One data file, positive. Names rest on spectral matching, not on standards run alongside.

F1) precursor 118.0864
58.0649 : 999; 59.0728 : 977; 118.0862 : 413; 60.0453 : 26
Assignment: Ion formula C5H12NO2+; adduct and structure open. Estimated probability 1.00. Observed at 30.5 min.
Peak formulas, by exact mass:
  m/z 118.0862 C5H12NO2+ (precursor)
  m/z 58.0649 C3H8N+

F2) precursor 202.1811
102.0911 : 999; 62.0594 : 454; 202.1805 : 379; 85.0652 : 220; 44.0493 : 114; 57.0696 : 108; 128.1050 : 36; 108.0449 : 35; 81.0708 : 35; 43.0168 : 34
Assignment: Putatively 4-Hydroxy-1-(2-hydroxyethyl)-2,2,6,6-tetramethylpiperidine (C11H23NO2, [M+H]+): CC1(C)CC(O)CC(C)(C)N1CCO. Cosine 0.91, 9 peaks. Observed at 30.1 min.
Peak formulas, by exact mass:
  m/z 202.1805 C11H24NO2+ (precursor)
  m/z 102.0911 C5H12NO+
  m/z 85.0652 C5H9O+
  m/z 62.0594 C2H8NO+
  m/z 57.0696 C4H9+
  m/z 44.0493 C2H6N+

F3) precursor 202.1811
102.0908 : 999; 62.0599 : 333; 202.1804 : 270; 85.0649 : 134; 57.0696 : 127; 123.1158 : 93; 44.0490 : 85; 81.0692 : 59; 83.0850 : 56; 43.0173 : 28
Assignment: Level 2: 4-Hydroxy-1-(2-hydroxyethyl)-2,2,6,6-tetramethylpiperidine | C11H23NO2 | [M+H]+ | CC1(C)CC(O)CC(C)(C)N1CCO. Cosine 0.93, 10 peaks. Observed at 30.9 min.
Peak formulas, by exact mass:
  m/z 202.1804 C11H24NO2+ (precursor)
  m/z 123.1158 C9H15+
  m/z 102.0908 C5H12NO+
  m/z 85.0649 C5H9O+
  m/z 83.0850 C6H11+
  m/z 81.0692 C6H9+
  m/z 62.0599 C2H8NO+
  m/z 57.0696 C4H9+
  m/z 44.0490 C2H6N+

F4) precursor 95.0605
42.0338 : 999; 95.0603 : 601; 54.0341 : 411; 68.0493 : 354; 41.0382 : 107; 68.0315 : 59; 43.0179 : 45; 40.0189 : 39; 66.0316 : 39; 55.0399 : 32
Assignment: Ion formula C5H7N2+; adduct and structure open. Estimated probability 1.00. Observed at 30.5 min.
Peak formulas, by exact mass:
  m/z 95.0603 C5H7N2+ (precursor)
  m/z 68.0493 C4H6N+
  m/z 54.0341 C3H4N+
  m/z 42.0338 C2H4N+
  m/z 41.0382 C3H5+

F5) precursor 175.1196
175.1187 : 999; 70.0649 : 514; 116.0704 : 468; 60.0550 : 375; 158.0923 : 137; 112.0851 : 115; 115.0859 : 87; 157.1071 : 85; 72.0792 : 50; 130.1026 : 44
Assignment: Level 2: Arginine | C6H14N4O2 | [M+H]+ | N=C(N)NCCCC(N)C(=O)O. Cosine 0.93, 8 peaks. Observed at 25.8 min.
Peak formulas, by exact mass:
  m/z 175.1187 C6H15N4O2+ (precursor)
  m/z 158.0923 C6H12N3O2+
  m/z 157.1071 C6H13N4O+
  m/z 116.0704 C5H10NO2+
  m/z 70.0649 C4H8N+

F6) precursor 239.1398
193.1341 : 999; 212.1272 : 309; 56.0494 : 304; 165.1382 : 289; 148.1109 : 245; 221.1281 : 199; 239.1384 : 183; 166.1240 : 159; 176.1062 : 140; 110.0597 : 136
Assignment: Ion formula C12H19N2O3+; adduct and structure open. Likely class: Carboxylic acids and derivatives. Estimated probability 0.98. Observed at 27.5 min.
Peak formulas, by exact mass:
  m/z 239.1384 C12H19N2O3+ (precursor)
  m/z 221.1281 C12H17N2O2+
  m/z 212.1272 C11H18NO3+
  m/z 193.1341 C11H17N2O+
  m/z 176.1062 C11H14NO+
  m/z 165.1382 C10H17N2+
  m/z 148.1109 C10H14N+
  m/z 110.0597 C6H8NO+
  m/z 56.0494 C3H6N+

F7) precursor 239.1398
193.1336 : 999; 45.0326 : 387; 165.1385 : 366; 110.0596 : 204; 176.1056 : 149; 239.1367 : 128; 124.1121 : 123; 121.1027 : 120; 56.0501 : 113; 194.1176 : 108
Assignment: Ion formula C12H19N2O3+; adduct and structure open. Likely class: Carboxylic acids and derivatives. Estimated probability 0.98. Observed at 27.0 min.
Peak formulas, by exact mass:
  m/z 239.1367 C12H19N2O3+ (precursor)
  m/z 194.1176 C11H16NO2+
  m/z 193.1336 C11H17N2O+
  m/z 165.1385 C10H17N2+
  m/z 124.1121 C8H14N+
  m/z 110.0596 C6H8NO+
  m/z 56.0501 C3H6N+
  m/z 45.0326 C2H5O+

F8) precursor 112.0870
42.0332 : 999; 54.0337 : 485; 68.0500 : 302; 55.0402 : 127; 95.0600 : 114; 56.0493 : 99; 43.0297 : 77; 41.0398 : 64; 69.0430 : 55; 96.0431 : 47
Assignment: C5H10N3+; most likely C5H9N3 as [M+H]+. No structure assigned. Estimated probability 0.99. Observed at 30.1 min.
Peak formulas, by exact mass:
  m/z 95.0600 C5H7N2+
  m/z 68.0500 C4H6N+
  m/z 56.0493 C3H6N+
  m/z 54.0337 C3H4N+
  m/z 42.0332 C2H4N+

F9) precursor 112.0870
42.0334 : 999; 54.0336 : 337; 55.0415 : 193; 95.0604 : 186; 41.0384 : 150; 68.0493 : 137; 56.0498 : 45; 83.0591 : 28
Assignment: C5H10N3+; most likely C5H9N3 as [M+H]+. No structure assigned. Estimated probability 0.99. Observed at 30.6 min.
Peak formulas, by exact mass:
  m/z 95.0604 C5H7N2+
  m/z 68.0493 C4H6N+
  m/z 56.0498 C3H6N+
  m/z 54.0336 C3H4N+
  m/z 42.0334 C2H4N+
  m/z 41.0384 C3H5+

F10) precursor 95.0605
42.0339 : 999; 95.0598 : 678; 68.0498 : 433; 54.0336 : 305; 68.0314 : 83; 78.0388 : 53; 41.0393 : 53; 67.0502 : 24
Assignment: Ion formula C5H7N2+; adduct and structure open. Estimated probability 1.00. Observed at 29.9 min.
Peak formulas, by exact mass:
  m/z 95.0598 C5H7N2+ (precursor)
  m/z 68.0498 C4H6N+
  m/z 54.0336 C3H4N+
  m/z 42.0339 C2H4N+
  m/z 41.0393 C3H5+

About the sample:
Species: Mus musculus
Mass spectrometer: Agilent 6545 series quadrupole
Strain: C57BL/6
Material: feces
Mouse group: A
Time: day 5
Project: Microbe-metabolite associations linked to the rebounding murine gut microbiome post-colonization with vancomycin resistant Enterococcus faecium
